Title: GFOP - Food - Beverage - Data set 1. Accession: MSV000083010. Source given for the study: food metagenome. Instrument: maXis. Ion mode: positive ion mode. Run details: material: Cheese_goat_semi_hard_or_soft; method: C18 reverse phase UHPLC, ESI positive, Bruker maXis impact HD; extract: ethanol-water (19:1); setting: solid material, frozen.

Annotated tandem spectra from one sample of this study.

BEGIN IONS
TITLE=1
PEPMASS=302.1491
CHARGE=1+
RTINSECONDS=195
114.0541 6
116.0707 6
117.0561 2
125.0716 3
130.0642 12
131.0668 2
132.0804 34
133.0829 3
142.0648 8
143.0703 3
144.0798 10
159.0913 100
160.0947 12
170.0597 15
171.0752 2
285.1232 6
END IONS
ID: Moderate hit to trp-pro, NC(Cc1c[nH]c2ccccc12)C(=O)N1CCCC1C(=O)O; C16H19N3O3 as [M+H]+. The formula is firmer than the structure.
Assigned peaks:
  132.0804: C9H10N+
  144.0798: C10H10N+
  159.0913: C10H11N2+
  170.0597: C11H8NO+
  285.1232: C16H17N2O3+ (loss of NH3)

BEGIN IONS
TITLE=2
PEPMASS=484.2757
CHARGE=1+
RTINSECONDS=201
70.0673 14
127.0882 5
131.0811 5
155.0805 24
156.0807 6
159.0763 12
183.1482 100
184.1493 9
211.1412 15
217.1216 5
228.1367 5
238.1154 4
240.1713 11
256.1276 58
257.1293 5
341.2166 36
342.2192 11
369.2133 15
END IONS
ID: Likely formula C22H37N5O7 ([M+H]+, ion C22H38N5O7+). Confidence 0.99.
Assigned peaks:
  131.0811: C5H11N2O2+
  155.0805: C7H11N2O2+
  156.0807: C11H10N+
  159.0763: C6H11N2O3+
  183.1482: C10H19N2O+
  211.1412: C6H19N4O4+
  217.1216: C14H17O2+
  240.1713: C12H22N3O2+
  256.1276: C11H18N3O4+
  341.2166: C16H29N4O4+
  369.2133: C17H29N4O5+

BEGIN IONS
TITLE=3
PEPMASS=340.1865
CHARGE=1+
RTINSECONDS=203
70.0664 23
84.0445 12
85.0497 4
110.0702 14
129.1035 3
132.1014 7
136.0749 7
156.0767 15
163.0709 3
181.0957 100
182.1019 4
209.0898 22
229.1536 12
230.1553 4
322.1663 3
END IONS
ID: Likely formula C16H25N3O5 ([M+H]+, ion C16H26N3O5+). Likely class: Polypeptides. Confidence 0.94.
Assigned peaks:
  84.0445: C4H6NO+
  110.0702: C5H8N3+
  132.1014: C6H14NO2+
  136.0749: C8H10NO+
  156.0767: C6H10N3O2+
  181.0957: C9H13N2O2+
  229.1536: C11H21N2O3+
Possible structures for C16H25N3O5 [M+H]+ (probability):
  CCC(C)C(NC(=O)C1CCCN1C(=O)C1CCC(=O)N1)C(=O)O (in silico) (0.06)
  CC(C)CC(NC(=O)C1CCCN1C(=O)C1CCC(=O)N1)C(=O)O (in silico) (0.04)
  none of these (0.90)

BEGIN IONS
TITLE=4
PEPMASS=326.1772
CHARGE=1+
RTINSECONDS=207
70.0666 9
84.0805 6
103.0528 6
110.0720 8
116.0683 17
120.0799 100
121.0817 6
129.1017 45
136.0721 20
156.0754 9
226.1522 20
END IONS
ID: FA 11:4 amide of phenylalanine, C20H23NO3, [M+H]+ (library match).
Assigned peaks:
  84.0805: C5H10N+
  120.0799: C8H10N+

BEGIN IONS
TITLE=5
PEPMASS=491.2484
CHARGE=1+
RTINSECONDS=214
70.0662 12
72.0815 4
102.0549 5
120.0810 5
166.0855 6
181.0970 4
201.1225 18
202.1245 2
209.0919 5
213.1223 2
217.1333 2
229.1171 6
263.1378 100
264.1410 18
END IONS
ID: Composition C24H35N4O7+; not identified further. Confidence 1.00.
Assigned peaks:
  70.0662: C4H8N+
  72.0815: C4H10N+
  102.0549: C4H8NO2+
  120.0810: C8H10N+
  166.0855: C9H12NO2+
  181.0970: C9H13N2O2+
  201.1225: C9H17N2O3+
  209.0919: C10H13N2O3+
  229.1171: C10H17N2O4+
  263.1378: C14H19N2O3+

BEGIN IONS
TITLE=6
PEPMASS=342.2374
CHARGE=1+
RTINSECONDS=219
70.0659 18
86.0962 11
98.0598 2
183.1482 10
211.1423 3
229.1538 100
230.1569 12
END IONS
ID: C17H31N3O4, seen as [M+H]+. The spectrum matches diprotin A, CCC(C)C(N)C(=O)N1CCCC1C(=O)NC(C(=O)O)C(C)CC (MSI level 2). Stereochemistry is not determined.
Assigned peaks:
  70.0659: C4H8N+
  86.0962: C5H12N+
  98.0598: C5H8NO+
  183.1482: C10H19N2O+
  211.1423: C11H19N2O2+
  229.1538: C11H21N2O3+

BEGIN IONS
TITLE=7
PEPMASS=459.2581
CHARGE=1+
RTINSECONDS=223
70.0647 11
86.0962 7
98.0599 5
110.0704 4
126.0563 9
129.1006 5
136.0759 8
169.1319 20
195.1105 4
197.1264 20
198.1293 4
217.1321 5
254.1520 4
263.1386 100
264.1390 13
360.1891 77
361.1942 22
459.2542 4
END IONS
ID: Likely formula C24H34N4O5 ([M+H]+, ion C24H35N4O5+). Likely class: Polypeptides. Confidence 0.97.
Assigned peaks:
  70.0647: C4H8N+
  86.0962: C5H12N+
  98.0599: C5H8NO+
  110.0704: C5H8N3+
  136.0759: C8H10NO+
  217.1321: C13H17N2O+
  263.1386: C14H19N2O3+
  360.1891: C19H26N3O4+ (loss of C5H9NO)
  459.2542: C24H35N4O5+ (precursor)
Possible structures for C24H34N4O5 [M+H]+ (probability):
  CC(C)C(N)C(=O)N1CCCC1C(=O)N1CCCC1C(=O)NC(Cc1ccccc1)C(=O)O (in silico) (0.23)
  none of these (0.77)

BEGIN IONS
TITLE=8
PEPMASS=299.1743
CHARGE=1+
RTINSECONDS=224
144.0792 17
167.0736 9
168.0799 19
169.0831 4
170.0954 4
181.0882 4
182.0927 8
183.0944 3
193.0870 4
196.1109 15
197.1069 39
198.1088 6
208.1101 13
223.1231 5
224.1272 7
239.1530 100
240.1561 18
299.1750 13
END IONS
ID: C18H22N2O2, [M+H]+: Roquefortine A or an isomer (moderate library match). CC(=O)OC1C(C)CN(C)C2Cc3c[nH]c4cccc(c34)C12.
Assigned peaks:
  168.0799: C12H10N+
  170.0954: C12H12N+
  196.1109: C14H14N+
  197.1069: C13H13N2+
  223.1231: C15H15N2+ (loss of C3H8O2)
  239.1530: C16H19N2+ (loss of C2H4O2)
  299.1750: C18H23N2O2+ (precursor)

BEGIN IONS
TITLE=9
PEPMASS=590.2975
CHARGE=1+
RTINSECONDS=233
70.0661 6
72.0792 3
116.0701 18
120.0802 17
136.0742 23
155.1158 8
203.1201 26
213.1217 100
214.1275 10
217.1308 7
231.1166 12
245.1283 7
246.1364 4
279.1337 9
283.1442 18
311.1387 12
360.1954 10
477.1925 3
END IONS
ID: Likely formula C29H43N5O6S ([M+H]+, ion C29H44N5O6S+). Confidence 0.93.
Assigned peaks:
  70.0661: C4H8N+
  116.0701: C5H10NO2+
  120.0802: C8H10N+
  136.0742: C6H8N4+•
  203.1201: C9H19N2OS+
  245.1283: C14H17N2O2+
  279.1337: C14H19N2O4+
Possible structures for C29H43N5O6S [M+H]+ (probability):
  CSCCC(NC(=O)C(N)C(C)C)C(=O)NC(Cc1ccccc1)C(=O)N1CCCC1C(=O)N1CCCC1C(=O)O (in silico) (0.15)
  none of these (0.85)

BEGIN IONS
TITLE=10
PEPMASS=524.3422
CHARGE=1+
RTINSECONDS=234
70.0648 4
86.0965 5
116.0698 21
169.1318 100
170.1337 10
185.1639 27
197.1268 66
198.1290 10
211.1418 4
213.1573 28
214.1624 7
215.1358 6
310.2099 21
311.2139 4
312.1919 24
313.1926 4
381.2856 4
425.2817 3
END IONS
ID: Likely formula C26H45N5O6 ([M+H]+, ion C26H46N5O6+). Confidence 1.00.
Assigned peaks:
  86.0965: C5H12N+
  116.0698: C5H10NO2+
  185.1639: C10H21N2O+
  312.1919: C15H26N3O4+
  381.2856: C20H37N4O3+
Possible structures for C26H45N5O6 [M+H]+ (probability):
  CC(C)CC(NC(=O)C(N)C(C)C)C(=O)N1CCCC1C(=O)NC(C(=O)N1CCCC1C(=O)O)C(C)C (0.45)
  CCC(C)C(NC(=O)C(N)C(C)C)C(=O)N1CCCC1C(=O)NC(C(=O)N1CCCC1C(=O)O)C(C)C (in silico) (0.05)
  none of these (0.50)

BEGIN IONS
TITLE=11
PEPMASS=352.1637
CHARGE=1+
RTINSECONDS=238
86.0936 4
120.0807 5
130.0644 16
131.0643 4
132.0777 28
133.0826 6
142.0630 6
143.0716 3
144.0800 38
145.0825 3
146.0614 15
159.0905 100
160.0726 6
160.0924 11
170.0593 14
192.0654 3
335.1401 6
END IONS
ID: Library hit: Trp-Phe; C20H21N3O3; [M+H]+; NC(Cc1c[nH]c2ccccc12)C(=O)NC(Cc1ccccc1)C(=O)O.
Assigned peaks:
  120.0807: C8H10N+ phenylalanine immonium
  130.0644: C9H8N+ indolylmethyl (quinolinium)
  144.0800: C10H10N+
  159.0905: C10H11N2+ tryptophan immonium
  170.0593: C11H8NO+

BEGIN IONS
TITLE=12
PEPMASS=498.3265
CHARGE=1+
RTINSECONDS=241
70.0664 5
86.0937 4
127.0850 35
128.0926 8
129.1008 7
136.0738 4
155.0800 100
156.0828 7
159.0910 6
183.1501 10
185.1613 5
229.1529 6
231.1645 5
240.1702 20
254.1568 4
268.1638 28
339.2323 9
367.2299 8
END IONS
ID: Likely formula C24H43N5O6 ([M+H]+, ion C24H44N5O6+). Likely class: Polypeptides. Confidence 0.96.
Assigned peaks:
  155.0800: C5H9N5O+•
  159.0910: C10H11N2+
  183.1501: C10H19N2O+
  240.1702: C12H22N3O2+
  268.1638: C13H22N3O3+

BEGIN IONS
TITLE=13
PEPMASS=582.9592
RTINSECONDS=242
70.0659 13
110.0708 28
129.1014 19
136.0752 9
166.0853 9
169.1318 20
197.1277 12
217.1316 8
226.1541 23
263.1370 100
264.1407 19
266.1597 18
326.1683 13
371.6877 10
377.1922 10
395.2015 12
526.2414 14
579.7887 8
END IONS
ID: No annotation.

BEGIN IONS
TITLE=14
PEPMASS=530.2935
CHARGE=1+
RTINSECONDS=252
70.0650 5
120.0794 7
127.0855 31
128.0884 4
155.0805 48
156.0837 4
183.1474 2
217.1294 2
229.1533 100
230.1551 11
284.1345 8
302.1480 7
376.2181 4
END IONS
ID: Likely formula C27H39N5O6 ([M+H]+, ion C27H40N5O6+). Confidence 1.00.
Assigned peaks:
  70.0650: C4H8N+
  120.0794: C8H10N+
  127.0855: C6H11N2O+
  155.0805: C7H11N2O2+
  229.1533: C11H21N2O3+
  284.1345: C11H18N5O4+
  302.1480: C16H20N3O3+
Possible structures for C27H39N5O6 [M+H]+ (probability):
  CCC(C)C(NC(=O)C1CCCN1C(=O)C(Cc1ccccc1)NC(=O)C1CCCN1C(=O)CN)C(=O)O (0.49)
  CC(C)CC(NC(=O)C1CCCN1C(=O)C(Cc1ccccc1)NC(=O)C1CCCN1C(=O)CN)C(=O)O (0.21)
  none of these (0.30)

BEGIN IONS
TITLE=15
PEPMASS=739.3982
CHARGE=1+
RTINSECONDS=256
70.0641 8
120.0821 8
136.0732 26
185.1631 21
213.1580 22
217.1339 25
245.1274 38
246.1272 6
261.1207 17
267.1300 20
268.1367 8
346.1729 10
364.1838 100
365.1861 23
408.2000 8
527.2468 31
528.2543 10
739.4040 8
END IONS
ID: Ion C40H49F2N10O2+; neutral C40H48F2N10O2, RDBE 21; structure open.
Assigned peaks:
  70.0641: C4H8N+
  120.0821: C5H11FNO+
  268.1367: C12H16F2N5+
  408.2000: C23H24F2N5+
  739.4040: C40H49F2N10O2+ (precursor)

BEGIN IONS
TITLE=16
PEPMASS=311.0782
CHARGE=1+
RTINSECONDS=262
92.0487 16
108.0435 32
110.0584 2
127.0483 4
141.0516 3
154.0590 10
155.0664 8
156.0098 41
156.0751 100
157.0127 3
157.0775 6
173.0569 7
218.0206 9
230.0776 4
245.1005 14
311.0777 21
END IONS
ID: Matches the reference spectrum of Sulfadoxine. Formula C12H14N4O4S, ion [M+H]+, structure COc1ncnc(NS(=O)(=O)c2ccc(N)cc2)c1OC. Alternative with the same formula: Sulfadimethoxine (COc1cc(NS(=O)(=O)c2ccc(N)cc2)nc(OC)n1).
Assigned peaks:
  92.0487: C6H6N+
  108.0435: C6H6NO+
  156.0098: C4H4N4OS+•
  311.0777: C12H15N4O4S+ (precursor)

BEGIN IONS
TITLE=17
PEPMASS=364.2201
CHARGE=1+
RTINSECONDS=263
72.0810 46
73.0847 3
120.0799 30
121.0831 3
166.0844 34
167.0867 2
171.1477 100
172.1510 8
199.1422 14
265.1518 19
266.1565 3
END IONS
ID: Likely formula C19H29N3O4 ([M+H]+, ion C19H30N3O4+). Confidence 0.95.
Assigned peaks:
  72.0810: C4H10N+
  120.0799: C8H10N+
  171.1477: C9H19N2O+
  199.1422: C10H19N2O2+
Possible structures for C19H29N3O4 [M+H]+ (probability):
  Val-Val-Phe, CC(C)C(N)C(=O)NC(C(=O)NC(Cc1ccccc1)C(=O)O)C(C)C (0.29)
  none of these (0.71)

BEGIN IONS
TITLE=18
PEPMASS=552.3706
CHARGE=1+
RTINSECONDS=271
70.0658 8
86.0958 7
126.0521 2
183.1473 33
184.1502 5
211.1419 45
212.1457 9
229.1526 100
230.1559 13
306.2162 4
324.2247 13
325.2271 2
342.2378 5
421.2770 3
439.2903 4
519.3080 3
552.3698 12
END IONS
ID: Likely formula C28H49N5O6 ([M+H]+, ion C28H50N5O6+). Likely class: Carboxylic acids and derivatives. Confidence 0.97.
Assigned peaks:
  70.0658: C4H8N+
  86.0958: C5H12N+
  211.1419: C9H17N5O+•
  306.2162: C17H28N3O2+
  324.2247: C12H30N5O5+
  342.2378: C17H32N3O4+
  439.2903: C22H39N4O5+
  552.3698: C28H50N5O6+ (precursor)
Possible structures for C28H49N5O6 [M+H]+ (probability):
  CC(C)CC(N)C(=O)N1CCCC1C(=O)NC(CC(C)C)C(=O)N1CCCC1C(=O)NC(CC(C)C)C(=O)O (0.33)
  CCC(C)C(N)C(=O)N1CCCC1C(=O)NC(C(=O)N1CCCC1C(=O)NC(C(=O)O)C(C)CC)C(C)CC (in silico) (0.10)
  none of these (0.57)

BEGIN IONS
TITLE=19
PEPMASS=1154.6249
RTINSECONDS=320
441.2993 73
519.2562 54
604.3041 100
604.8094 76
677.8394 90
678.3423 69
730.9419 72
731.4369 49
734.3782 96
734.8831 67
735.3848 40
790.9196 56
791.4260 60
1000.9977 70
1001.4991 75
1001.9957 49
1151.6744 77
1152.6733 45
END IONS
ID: No annotation.

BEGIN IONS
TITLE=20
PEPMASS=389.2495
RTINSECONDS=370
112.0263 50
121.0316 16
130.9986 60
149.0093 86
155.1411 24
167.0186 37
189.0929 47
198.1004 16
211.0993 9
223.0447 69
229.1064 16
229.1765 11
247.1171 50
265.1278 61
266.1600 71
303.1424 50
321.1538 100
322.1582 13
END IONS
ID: No annotation.

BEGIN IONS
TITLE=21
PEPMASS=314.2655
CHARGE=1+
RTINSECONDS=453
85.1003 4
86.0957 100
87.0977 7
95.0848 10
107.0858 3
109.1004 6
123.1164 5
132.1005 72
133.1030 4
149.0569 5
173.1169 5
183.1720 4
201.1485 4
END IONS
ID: Likely formula C18H35NO3 ([M+H]+, ion C18H36NO3+). Confidence 0.97.
Assigned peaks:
  85.1003: C6H13+
  86.0957: C5H12N+
  95.0848: C7H11+
  109.1004: C8H13+
  123.1164: C9H15+
  132.1005: C6H14NO2+
  173.1169: C9H17O3+
  201.1485: C11H21O3+
Possible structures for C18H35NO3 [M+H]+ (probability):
  2-(dodecanoylamino)-4-methylpentanoic acid, CCCCCCCCCCCC(=O)NC(CC(C)C)C(=O)O (0.30)
  none of these (0.70)

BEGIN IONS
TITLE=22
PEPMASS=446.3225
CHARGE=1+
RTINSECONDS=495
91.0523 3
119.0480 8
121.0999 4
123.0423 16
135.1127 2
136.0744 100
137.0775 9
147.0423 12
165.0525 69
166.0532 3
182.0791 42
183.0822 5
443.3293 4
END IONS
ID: C27H43NO4, seen as [M+H]+: FA 18:1 amide of tyrosine.
Assigned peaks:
  119.0480: C8H7O+
  121.0999: C9H13+
  136.0744: C8H10NO+

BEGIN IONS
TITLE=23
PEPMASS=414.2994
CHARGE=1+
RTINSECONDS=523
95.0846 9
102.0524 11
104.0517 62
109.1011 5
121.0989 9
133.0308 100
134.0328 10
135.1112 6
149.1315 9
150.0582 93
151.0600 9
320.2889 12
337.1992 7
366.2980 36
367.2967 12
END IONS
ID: Likely formula C23H43NO3S ([M+H]+, ion C23H44NO3S+). Confidence 0.99.
Assigned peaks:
  95.0846: C7H11+
  104.0517: C4H10NS+
  109.1011: C8H13+
  133.0308: C5H9O2S+
  149.1315: C11H17+
  150.0582: C5H12NO2S+
  366.2980: C22H40NO3+ (loss of CH4S)

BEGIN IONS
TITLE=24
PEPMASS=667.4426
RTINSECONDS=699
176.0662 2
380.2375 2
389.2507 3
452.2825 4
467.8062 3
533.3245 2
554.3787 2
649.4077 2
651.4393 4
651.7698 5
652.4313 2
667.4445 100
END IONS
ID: Unknown.

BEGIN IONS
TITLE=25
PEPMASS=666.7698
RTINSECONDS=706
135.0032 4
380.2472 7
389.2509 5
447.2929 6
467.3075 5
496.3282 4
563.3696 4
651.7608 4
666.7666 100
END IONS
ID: No annotation.

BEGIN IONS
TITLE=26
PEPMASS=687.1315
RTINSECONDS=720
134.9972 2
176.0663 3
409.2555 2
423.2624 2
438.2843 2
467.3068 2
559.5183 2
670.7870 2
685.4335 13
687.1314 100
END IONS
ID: Unknown.

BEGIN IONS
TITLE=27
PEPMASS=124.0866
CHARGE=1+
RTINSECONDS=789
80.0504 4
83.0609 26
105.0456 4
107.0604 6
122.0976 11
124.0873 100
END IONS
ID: Composition C6H10N3+; not identified further. Confidence 1.00.
Assigned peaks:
  80.0504: C5H6N+ (loss of CH4N2)
  83.0609: C4H7N2+ (loss of C2H3N)
  107.0604: C6H7N2+ (loss of NH3)
  124.0873: C6H10N3+ (precursor)
